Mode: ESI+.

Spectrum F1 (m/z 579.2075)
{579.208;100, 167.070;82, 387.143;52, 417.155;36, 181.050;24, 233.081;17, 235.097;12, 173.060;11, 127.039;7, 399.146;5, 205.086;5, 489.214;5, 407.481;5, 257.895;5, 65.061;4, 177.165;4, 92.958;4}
Composition C28H35O13+; not identified further. Class: Lignan glycosides. Confidence 1.00. tR 259 s.
Annotated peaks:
  127.039: C6H7O3+
  167.070: C9H11O3+
  173.060: C11H9O2+
  181.050: C9H9O4+
  205.086: C12H13O3+
  233.081: C13H13O4+
  235.097: C13H15O4+
  387.143: C21H23O7+ (loss of C7H12O6)
  417.155: C22H25O8+ (loss of C6H10O5)
  489.214: C26H33O9+ (loss of C2H2O4)
  579.208: precursor

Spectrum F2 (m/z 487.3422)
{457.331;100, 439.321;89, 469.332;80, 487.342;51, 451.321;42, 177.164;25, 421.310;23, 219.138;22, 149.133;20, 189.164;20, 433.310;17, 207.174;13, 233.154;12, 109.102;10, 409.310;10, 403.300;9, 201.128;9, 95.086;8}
Composition C30H47O5+; not identified further. Confidence 1.00. tR 259 s.
Annotated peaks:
  95.086: C7H11+
  109.102: C8H13+
  177.164: C13H21+
  201.128: C14H17O+
  207.174: C14H23O+
  219.138: C14H19O2+
  233.154: C15H21O2+
  403.300: C29H39O+ (loss of CH8O4)
  409.310: C28H41O2+ (loss of C2H6O3)
  421.310: C29H41O2+ (loss of CH6O3)
  433.310: C30H41O2+ (loss of 3 H2O)
  439.321: C29H43O3+ (loss of CH4O2)
  451.321: C30H43O3+ (loss of 2 H2O)
  457.331: C29H45O4+ (loss of CH2O)
  469.332: C30H45O4+ (loss of H2O)
  487.342: precursor

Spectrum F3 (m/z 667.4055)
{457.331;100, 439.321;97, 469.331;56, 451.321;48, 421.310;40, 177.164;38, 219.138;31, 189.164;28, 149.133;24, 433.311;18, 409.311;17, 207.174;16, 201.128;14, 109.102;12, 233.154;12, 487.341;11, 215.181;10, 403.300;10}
Composition C36H59O11+; not identified further. Class: Prenol lipids. Confidence 1.00. tR 259 s.
Annotated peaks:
  109.102: C8H13+
  177.164: C13H21+
  201.128: C14H17O+
  207.174: C14H23O+
  219.138: C14H19O2+
  233.154: C15H21O2+
  409.311: C28H41O2+
  439.321: C29H43O3+
  457.331: C29H45O4+
  469.331: C30H45O4+ (loss of C6H14O7)
  487.341: C30H47O5+ (loss of C6H12O6)

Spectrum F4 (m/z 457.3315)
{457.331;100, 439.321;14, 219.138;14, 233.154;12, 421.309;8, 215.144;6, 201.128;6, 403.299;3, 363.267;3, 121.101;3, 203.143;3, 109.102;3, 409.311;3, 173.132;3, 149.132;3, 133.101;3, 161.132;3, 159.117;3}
Composition C29H45O4+; not identified further. Confidence 1.00. tR 259 s.
Annotated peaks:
  109.102: C8H13+
  121.101: C9H13+
  133.101: C10H13+
  161.132: C12H17+
  201.128: C14H17O+
  203.143: C14H19O+
  215.144: C15H19O+
  219.138: C14H19O2+
  233.154: C15H21O2+
  363.267: C26H35O+ (loss of C3H10O3)
  403.299: C29H39O+ (loss of 3 H2O)
  409.311: C28H41O2+ (loss of CH4O2)
  421.309: C29H41O2+ (loss of 2 H2O)
  439.321: C29H43O3+ (loss of H2O)
  457.331: precursor

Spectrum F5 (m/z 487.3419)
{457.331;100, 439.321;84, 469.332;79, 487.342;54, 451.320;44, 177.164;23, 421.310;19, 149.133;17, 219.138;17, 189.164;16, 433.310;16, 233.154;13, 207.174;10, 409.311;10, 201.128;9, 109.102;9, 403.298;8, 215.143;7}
Composition C30H47O5+; not identified further. Confidence 1.00. tR 260 s.
Annotated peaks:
  109.102: C8H13+
  177.164: C13H21+
  201.128: C14H17O+
  207.174: C14H23O+
  215.143: C15H19O+
  219.138: C14H19O2+
  233.154: C15H21O2+
  403.298: C29H39O+ (loss of CH8O4)
  409.311: C28H41O2+ (loss of C2H6O3)
  421.310: C29H41O2+ (loss of CH6O3)
  433.310: C30H41O2+ (loss of 3 H2O)
  439.321: C29H43O3+ (loss of CH4O2)
  451.320: C30H43O3+ (loss of 2 H2O)
  457.331: C29H45O4+ (loss of CH2O)
  469.332: C30H45O4+ (loss of H2O)
  487.342: precursor

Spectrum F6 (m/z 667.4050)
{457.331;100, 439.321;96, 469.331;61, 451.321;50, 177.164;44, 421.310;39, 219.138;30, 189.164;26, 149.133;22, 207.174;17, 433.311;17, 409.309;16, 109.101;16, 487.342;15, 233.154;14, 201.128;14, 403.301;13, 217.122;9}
Composition C36H59O11+; not identified further. Class: Prenol lipids. Confidence 1.00. tR 260 s.
Annotated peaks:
  109.101: C8H13+
  177.164: C13H21+
  201.128: C14H17O+
  207.174: C14H23O+
  217.122: C14H17O2+
  219.138: C14H19O2+
  233.154: C15H21O2+
  409.309: C28H41O2+
  439.321: C29H43O3+
  457.331: C29H45O4+
  469.331: C30H45O4+ (loss of C6H14O7)
  487.342: C30H47O5+ (loss of C6H12O6)

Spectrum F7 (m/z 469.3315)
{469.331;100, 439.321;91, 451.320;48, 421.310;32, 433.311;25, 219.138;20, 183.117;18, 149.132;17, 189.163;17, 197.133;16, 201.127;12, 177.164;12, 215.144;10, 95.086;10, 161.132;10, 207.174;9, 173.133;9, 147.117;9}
Composition C30H45O4+; not identified further. Confidence 1.00. tR 261 s.
Annotated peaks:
  95.086: C7H11+
  147.117: C11H15+
  161.132: C12H17+
  177.164: C13H21+
  183.117: C14H15+
  197.133: C15H17+
  201.127: C14H17O+
  207.174: C14H23O+
  215.144: C15H19O+
  219.138: C14H19O2+
  421.310: C29H41O2+ (loss of CH4O2)
  433.311: C30H41O2+ (loss of 2 H2O)
  439.321: C29H43O3+ (loss of CH2O)
  451.320: C30H43O3+ (loss of H2O)
  469.331: precursor

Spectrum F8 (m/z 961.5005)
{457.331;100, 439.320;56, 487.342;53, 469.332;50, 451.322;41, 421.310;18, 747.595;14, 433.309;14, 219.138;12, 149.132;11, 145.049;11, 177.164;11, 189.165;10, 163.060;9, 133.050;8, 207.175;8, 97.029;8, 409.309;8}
C47H77O20+; most likely C47H76O20 as [M+H]+. No structure assigned. Confidence 0.92. tR 261 s.
Annotated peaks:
  97.029: C5H5O2+
  133.050: C5H9O4+
  145.049: C6H9O4+
  163.060: C6H11O5+
  177.164: C13H21+
  207.175: C14H23O+
  219.138: C14H19O2+
  409.309: C28H41O2+
  421.310: C29H41O2+
  433.309: C30H41O2+
  439.320: C29H43O3+
  451.322: C30H43O3+
  457.331: C29H45O4+
  469.332: C30H45O4+
  487.342: C30H47O5+

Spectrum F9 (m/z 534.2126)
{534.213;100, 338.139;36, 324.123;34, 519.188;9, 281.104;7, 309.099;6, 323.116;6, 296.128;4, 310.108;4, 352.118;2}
Composition C30H32NO8+; not identified further. Confidence 0.93. tR 261 s.
Annotated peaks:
  281.104: C17H15NO3+•
  296.128: C18H18NO3+
  309.099: C18H15NO4+•
  310.108: C18H16NO4+
  323.116: C19H17NO4+•
  324.123: C19H18NO4+
  338.139: C20H20NO4+ (loss of C10H12O4)
  352.118: C20H18NO5+ (loss of C10H14O3)
  519.188: C29H29NO8+•
  534.213: precursor

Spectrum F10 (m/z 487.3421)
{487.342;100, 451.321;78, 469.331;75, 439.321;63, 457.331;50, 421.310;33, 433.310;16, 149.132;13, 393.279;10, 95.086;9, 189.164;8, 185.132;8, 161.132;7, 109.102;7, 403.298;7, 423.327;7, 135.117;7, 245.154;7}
Composition C30H47O5+; not identified further. Confidence 1.00. tR 262 s.
Annotated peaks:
  95.086: C7H11+
  109.102: C8H13+
  135.117: C10H15+
  161.132: C12H17+
  185.132: C14H17+
  245.154: C16H21O2+
  393.279: C27H37O2+ (loss of C3H10O3)
  421.310: C29H41O2+ (loss of CH6O3)
  423.327: C29H43O2+ (loss of CH2O2 + H2O)
  433.310: C30H41O2+ (loss of 3 H2O)
  439.321: C29H43O3+ (loss of CH4O2)
  451.321: C30H43O3+ (loss of 2 H2O)
  457.331: C29H45O4+ (loss of CH2O)
  469.331: C30H45O4+ (loss of H2O)
  487.342: precursor

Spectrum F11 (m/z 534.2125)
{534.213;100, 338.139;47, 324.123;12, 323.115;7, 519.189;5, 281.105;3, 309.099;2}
Composition C30H32NO8+; not identified further. Confidence 0.93. tR 262 s.
Annotated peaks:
  323.115: C19H17NO4+•
  324.123: C19H18NO4+
  338.139: C20H20NO4+ (loss of C10H12O4)
  519.189: C29H29NO8+•
  534.213: precursor

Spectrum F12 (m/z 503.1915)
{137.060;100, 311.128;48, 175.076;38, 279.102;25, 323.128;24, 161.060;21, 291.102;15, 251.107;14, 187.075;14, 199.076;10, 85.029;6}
Composition C26H31O10+; not identified further. Confidence 1.00. tR 263 s.
Annotated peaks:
  85.029: C4H5O2+
  137.060: C8H9O2+
  161.060: C10H9O2+
  175.076: C11H11O2+
  187.075: C12H11O2+
  199.076: C13H11O2+
  251.107: C17H15O2+
  279.102: C18H15O3+
  291.102: C19H15O3+
  311.128: C19H19O4+ (loss of C7H12O6)
  323.128: C20H19O4+ (loss of C6H12O6)

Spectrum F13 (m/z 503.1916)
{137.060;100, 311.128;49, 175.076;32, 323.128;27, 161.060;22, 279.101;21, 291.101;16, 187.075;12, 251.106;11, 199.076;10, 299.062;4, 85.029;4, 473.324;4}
Composition C26H31O10+; not identified further. Confidence 1.00. tR 264 s.
Annotated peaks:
  85.029: C4H5O2+
  137.060: C8H9O2+
  161.060: C10H9O2+
  175.076: C11H11O2+
  187.075: C12H11O2+
  199.076: C13H11O2+
  251.106: C17H15O2+
  279.101: C18H15O3+
  291.101: C19H15O3+
  311.128: C19H19O4+ (loss of C7H12O6)
  323.128: C20H19O4+ (loss of C6H12O6)

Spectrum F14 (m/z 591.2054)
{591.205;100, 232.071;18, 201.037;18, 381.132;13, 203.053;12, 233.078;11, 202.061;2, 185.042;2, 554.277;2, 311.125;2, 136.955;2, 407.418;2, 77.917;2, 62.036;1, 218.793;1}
C27H36NaO13+; most likely C27H36O13 as [M+Na]+. No structure assigned. Confidence 0.94. tR 265 s.
Annotated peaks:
  185.042: C6H10NaO5+
  201.037: C6H10NaO6+
  202.061: C10H11NaO3+•
  203.053: C6H12NaO6+
  232.071: C11H13NaO4+•
  233.078: C11H14NaO4+
  311.125: C17H20NaO4+
  381.132: C20H22NaO6+
  591.205: precursor
Structure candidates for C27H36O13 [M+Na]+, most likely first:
  Guaiacylglycerol beta-sinapyl ether 7-O-glucoside, COc1cc(C(OC2OC(CO)C(O)C(O)C2O)C(CO)Oc2c(OC)cc(C=CCO)cc2OC)ccc1O, p=0.46
  COc1cc(C=CCO)ccc1OC(CO)C(OC1OC(CO)C(O)C(O)C1O)c1cc(OC)c(O)c(OC)c1, p=0.13
  Citrusin B, COc1cc(C(O)C(CO)Oc2c(OC)cc(C=CCO)cc2OC)ccc1OC1OC(CO)C(O)C(O)C1O, p=0.06
  none of these, p=0.35

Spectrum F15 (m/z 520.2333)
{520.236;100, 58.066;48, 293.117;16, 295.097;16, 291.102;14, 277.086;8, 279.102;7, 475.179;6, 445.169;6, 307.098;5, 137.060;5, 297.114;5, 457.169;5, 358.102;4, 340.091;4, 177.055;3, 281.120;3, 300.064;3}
Unassigned. tR 266 s.

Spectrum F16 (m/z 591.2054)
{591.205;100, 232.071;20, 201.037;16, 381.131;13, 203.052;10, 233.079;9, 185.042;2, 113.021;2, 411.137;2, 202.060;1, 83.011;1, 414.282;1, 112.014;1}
C27H36NaO13+; most likely C27H36O13 as [M+Na]+. No structure assigned. Confidence 0.96. tR 266 s.
Annotated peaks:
  83.011: C2H4NaO2+
  113.021: C3H6NaO3+
  185.042: C6H10NaO5+
  201.037: C6H10NaO6+
  203.052: C6H12NaO6+
  232.071: C11H13NaO4+•
  233.079: C11H14NaO4+
  381.131: C20H22NaO6+
  591.205: precursor
Structure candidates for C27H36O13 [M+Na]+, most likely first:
  Guaiacylglycerol beta-sinapyl ether 7-O-glucoside, COc1cc(C(OC2OC(CO)C(O)C(O)C2O)C(CO)Oc2c(OC)cc(C=CCO)cc2OC)ccc1O, p=0.46
  COc1cc(C=CCO)ccc1OC(CO)C(OC1OC(CO)C(O)C(O)C1O)c1cc(OC)c(O)c(OC)c1, p=0.13
  Citrusin B, COc1cc(C(O)C(CO)Oc2c(OC)cc(C=CCO)cc2OC)ccc1OC1OC(CO)C(O)C(O)C1O, p=0.06
  none of these, p=0.35

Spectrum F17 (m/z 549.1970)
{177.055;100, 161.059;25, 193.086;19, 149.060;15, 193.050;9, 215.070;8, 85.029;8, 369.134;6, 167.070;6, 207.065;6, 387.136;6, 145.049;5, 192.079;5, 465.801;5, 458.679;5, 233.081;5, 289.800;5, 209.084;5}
Composition C27H33O12+; not identified further. Confidence 1.00. tR 268 s.
Annotated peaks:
  85.029: C4H5O2+
  145.049: C6H9O4+
  149.060: C9H9O2+
  161.059: C10H9O2+
  167.070: C9H11O3+
  177.055: C10H9O3+
  193.050: C10H9O4+
  193.086: C11H13O3+
  207.065: C11H11O4+
  215.070: C13H11O3+
  233.081: C13H13O4+
  369.134: C21H21O6+ (loss of C6H12O6)

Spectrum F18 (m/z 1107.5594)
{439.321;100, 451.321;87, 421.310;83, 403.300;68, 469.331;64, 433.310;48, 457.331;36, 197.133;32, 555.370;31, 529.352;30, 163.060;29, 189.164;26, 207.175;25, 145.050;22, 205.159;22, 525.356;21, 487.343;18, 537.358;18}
Composition C53H87O24+; not identified further. Confidence 0.99. tR 270 s.
Annotated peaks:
  145.050: C6H9O4+
  163.060: C6H11O5+
  197.133: C15H17+
  205.159: C14H21O+
  207.175: C14H23O+
  403.300: C29H39O+
  421.310: C29H41O2+
  433.310: C30H41O2+
  439.321: C29H43O3+
  451.321: C30H43O3+
  457.331: C29H45O4+
  469.331: C30H45O4+
  487.343: C30H47O5+

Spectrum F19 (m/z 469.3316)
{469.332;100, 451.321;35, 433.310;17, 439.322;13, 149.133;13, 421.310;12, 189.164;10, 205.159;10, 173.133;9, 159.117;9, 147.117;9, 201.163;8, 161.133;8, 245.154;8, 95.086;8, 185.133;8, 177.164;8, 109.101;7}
Composition C30H45O4+; not identified further. Confidence 1.00. tR 270 s.
Annotated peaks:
  95.086: C7H11+
  109.101: C8H13+
  147.117: C11H15+
  161.133: C12H17+
  177.164: C13H21+
  185.133: C14H17+
  201.163: C15H21+
  205.159: C14H21O+
  245.154: C16H21O2+
  421.310: C29H41O2+ (loss of CH4O2)
  433.310: C30H41O2+ (loss of 2 H2O)
  439.322: C29H43O3+ (loss of CH2O)
  451.321: C30H43O3+ (loss of H2O)
  469.332: precursor

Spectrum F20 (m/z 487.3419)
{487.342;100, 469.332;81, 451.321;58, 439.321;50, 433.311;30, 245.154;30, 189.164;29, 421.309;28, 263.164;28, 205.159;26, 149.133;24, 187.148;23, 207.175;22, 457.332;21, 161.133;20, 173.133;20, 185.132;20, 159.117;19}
Composition C30H47O5+; not identified further. Confidence 1.00. tR 271 s.
Annotated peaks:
  161.133: C12H17+
  185.132: C14H17+
  187.148: C14H19+
  205.159: C14H21O+
  207.175: C14H23O+
  245.154: C16H21O2+
  263.164: C16H23O3+
  421.309: C29H41O2+ (loss of CH6O3)
  433.311: C30H41O2+ (loss of 3 H2O)
  439.321: C29H43O3+ (loss of CH4O2)
  451.321: C30H43O3+ (loss of 2 H2O)
  457.332: C29H45O4+ (loss of CH2O)
  469.332: C30H45O4+ (loss of H2O)
  487.342: precursor

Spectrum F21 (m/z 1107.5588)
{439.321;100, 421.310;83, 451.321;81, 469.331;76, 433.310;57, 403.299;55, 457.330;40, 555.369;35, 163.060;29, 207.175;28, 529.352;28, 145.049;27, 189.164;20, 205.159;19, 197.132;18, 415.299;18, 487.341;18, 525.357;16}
Composition C53H87O24+; not identified further. Confidence 0.99. tR 271 s.
Annotated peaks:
  145.049: C6H9O4+
  163.060: C6H11O5+
  197.132: C15H17+
  205.159: C14H21O+
  207.175: C14H23O+
  403.299: C29H39O+
  415.299: C30H39O+
  421.310: C29H41O2+
  433.310: C30H41O2+
  439.321: C29H43O3+
  451.321: C30H43O3+
  457.330: C29H45O4+
  469.331: C30H45O4+
  487.341: C30H47O5+

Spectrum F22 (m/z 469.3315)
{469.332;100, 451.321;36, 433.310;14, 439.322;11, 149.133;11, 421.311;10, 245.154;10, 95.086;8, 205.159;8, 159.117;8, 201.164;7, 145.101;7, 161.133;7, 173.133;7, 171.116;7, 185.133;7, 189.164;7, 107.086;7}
Composition C30H45O4+; not identified further. Confidence 1.00. tR 271 s.
Annotated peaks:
  95.086: C7H11+
  107.086: C8H11+
  145.101: C11H13+
  161.133: C12H17+
  171.116: C13H15+
  185.133: C14H17+
  201.164: C15H21+
  205.159: C14H21O+
  245.154: C16H21O2+
  421.311: C29H41O2+ (loss of CH4O2)
  433.310: C30H41O2+ (loss of 2 H2O)
  439.322: C29H43O3+ (loss of CH2O)
  451.321: C30H43O3+ (loss of H2O)
  469.332: precursor

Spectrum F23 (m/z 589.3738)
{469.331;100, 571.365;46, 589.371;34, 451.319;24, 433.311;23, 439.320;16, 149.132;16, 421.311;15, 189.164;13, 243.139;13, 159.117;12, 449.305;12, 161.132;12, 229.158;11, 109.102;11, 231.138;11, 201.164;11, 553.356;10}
Composition C34H53O8+; not identified further. Confidence 1.00. tR 272 s.
Annotated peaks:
  109.102: C8H13+
  161.132: C12H17+
  201.164: C15H21+
  229.158: C16H21O+
  231.138: C15H19O2+
  243.139: C16H19O2+
  421.311: C29H41O2+ (loss of C5H12O6)
  439.320: C29H43O3+ (loss of C5H10O5)
  451.319: C30H43O3+ (loss of C4H10O5)
  469.331: C30H45O4+ (loss of C4H8O4)
  553.356: C34H49O6+ (loss of 2 H2O)
  571.365: C34H51O7+ (loss of H2O)
  589.371: precursor

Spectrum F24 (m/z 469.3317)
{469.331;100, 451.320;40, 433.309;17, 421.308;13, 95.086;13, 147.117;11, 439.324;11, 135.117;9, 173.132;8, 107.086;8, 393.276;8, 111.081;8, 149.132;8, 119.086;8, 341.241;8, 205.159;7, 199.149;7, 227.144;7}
Composition C30H45O4+; not identified further. Confidence 1.00. tR 272 s.
Annotated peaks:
  95.086: C7H11+
  107.086: C8H11+
  111.081: C7H11O+
  119.086: C9H11+
  135.117: C10H15+
  147.117: C11H15+
  199.149: C15H19+
  205.159: C14H21O+
  227.144: C16H19O+
  433.309: C30H41O2+ (loss of 2 H2O)
  451.320: C30H43O3+ (loss of H2O)
  469.331: precursor

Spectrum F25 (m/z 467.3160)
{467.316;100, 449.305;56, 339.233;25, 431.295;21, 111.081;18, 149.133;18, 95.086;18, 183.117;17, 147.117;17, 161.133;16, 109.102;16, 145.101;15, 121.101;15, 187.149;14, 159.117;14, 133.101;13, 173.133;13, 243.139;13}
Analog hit: Asiatic Acid | CC1CCC2(C(=O)O)CCC3(C)C(=CCC4C5(C)CC(O)C(O)C(C)(CO)C5CCC43C)C2C1C | [M+H-H2O]+ | delta -4.0313 | -H4. That gives C30H43O4+. The formula is firmer than the structure. tR 273 s.
Annotated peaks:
  95.086: C7H11+
  109.102: C8H13+
  121.101: C9H13+
  133.101: C10H13+
  145.101: C11H13+
  147.117: C11H15+
  161.133: C12H17+
  183.117: C14H15+
  187.149: C14H19+
  243.139: C16H19O2+
  431.295: C30H39O2+ (loss of 2 H2O)
  449.305: C30H41O3+ (loss of H2O)
  467.316: precursor

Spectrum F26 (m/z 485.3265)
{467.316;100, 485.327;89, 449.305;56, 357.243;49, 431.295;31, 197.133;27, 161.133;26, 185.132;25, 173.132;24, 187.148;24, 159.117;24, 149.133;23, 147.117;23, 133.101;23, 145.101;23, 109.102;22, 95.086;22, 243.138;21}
Composition C30H45O5+; not identified further. Confidence 1.00. tR 273 s.
Annotated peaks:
  95.086: C7H11+
  109.102: C8H13+
  133.101: C10H13+
  145.101: C11H13+
  147.117: C11H15+
  161.133: C12H17+
  185.132: C14H17+
  187.148: C14H19+
  197.133: C15H17+
  243.138: C16H19O2+
  357.243: C23H33O3+ (loss of C7H12O2)
  431.295: C30H39O2+ (loss of 3 H2O)
  449.305: C30H41O3+ (loss of 2 H2O)
  467.316: C30H43O4+ (loss of H2O)
  485.327: precursor

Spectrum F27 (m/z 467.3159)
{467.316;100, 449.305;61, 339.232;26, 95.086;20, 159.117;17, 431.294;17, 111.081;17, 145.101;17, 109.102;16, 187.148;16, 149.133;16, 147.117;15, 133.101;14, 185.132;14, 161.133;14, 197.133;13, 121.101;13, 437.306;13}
Composition C30H43O4+; not identified further. Confidence 1.00. tR 274 s.
Annotated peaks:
  95.086: C7H11+
  109.102: C8H13+
  111.081: C7H11O+
  121.101: C9H13+
  133.101: C10H13+
  145.101: C11H13+
  147.117: C11H15+
  161.133: C12H17+
  185.132: C14H17+
  187.148: C14H19+
  197.133: C15H17+
  339.232: C23H31O2+ (loss of C7H12O2)
  431.294: C30H39O2+ (loss of 2 H2O)
  437.306: C29H41O3+ (loss of CH2O)
  449.305: C30H41O3+ (loss of H2O)
  467.316: precursor

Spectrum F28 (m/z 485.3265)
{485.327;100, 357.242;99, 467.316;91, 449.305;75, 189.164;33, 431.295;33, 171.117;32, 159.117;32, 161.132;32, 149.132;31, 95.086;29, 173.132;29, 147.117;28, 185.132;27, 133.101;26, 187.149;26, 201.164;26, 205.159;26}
Composition C30H45O5+; not identified further. Confidence 0.99. tR 274 s.
Annotated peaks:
  95.086: C7H11+
  133.101: C10H13+
  147.117: C11H15+
  161.132: C12H17+
  171.117: C13H15+
  185.132: C14H17+
  187.149: C14H19+
  201.164: C15H21+
  205.159: C14H21O+
  357.242: C23H33O3+ (loss of C7H12O2)
  431.295: C30H39O2+ (loss of 3 H2O)
  449.305: C30H41O3+ (loss of 2 H2O)
  467.316: C30H43O4+ (loss of H2O)
  485.327: precursor

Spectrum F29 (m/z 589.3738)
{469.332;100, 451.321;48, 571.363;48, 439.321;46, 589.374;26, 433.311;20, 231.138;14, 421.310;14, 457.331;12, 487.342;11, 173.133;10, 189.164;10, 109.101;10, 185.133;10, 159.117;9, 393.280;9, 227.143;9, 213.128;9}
Composition C34H53O8+; not identified further. Confidence 1.00. tR 275 s.
Annotated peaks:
  109.101: C8H13+
  185.133: C14H17+
  213.128: C15H17O+
  227.143: C16H19O+
  231.138: C15H19O2+
  393.280: C27H37O2+ (loss of C7H16O6)
  421.310: C29H41O2+ (loss of C5H12O6)
  439.321: C29H43O3+ (loss of C5H10O5)
  451.321: C30H43O3+ (loss of C4H10O5)
  457.331: C29H45O4+ (loss of C5H8O4)
  469.332: C30H45O4+ (loss of C4H8O4)
  487.342: C30H47O5+ (loss of C4H6O3)
  571.363: C34H51O7+ (loss of H2O)
  589.374: precursor

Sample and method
Source: Jeffersonia diphylla
Acquired on: Orbitrap Fusion
Material: stem
Setting: botanical garden, adult live plants
Project: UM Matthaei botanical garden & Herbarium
Tags: Plant peptides
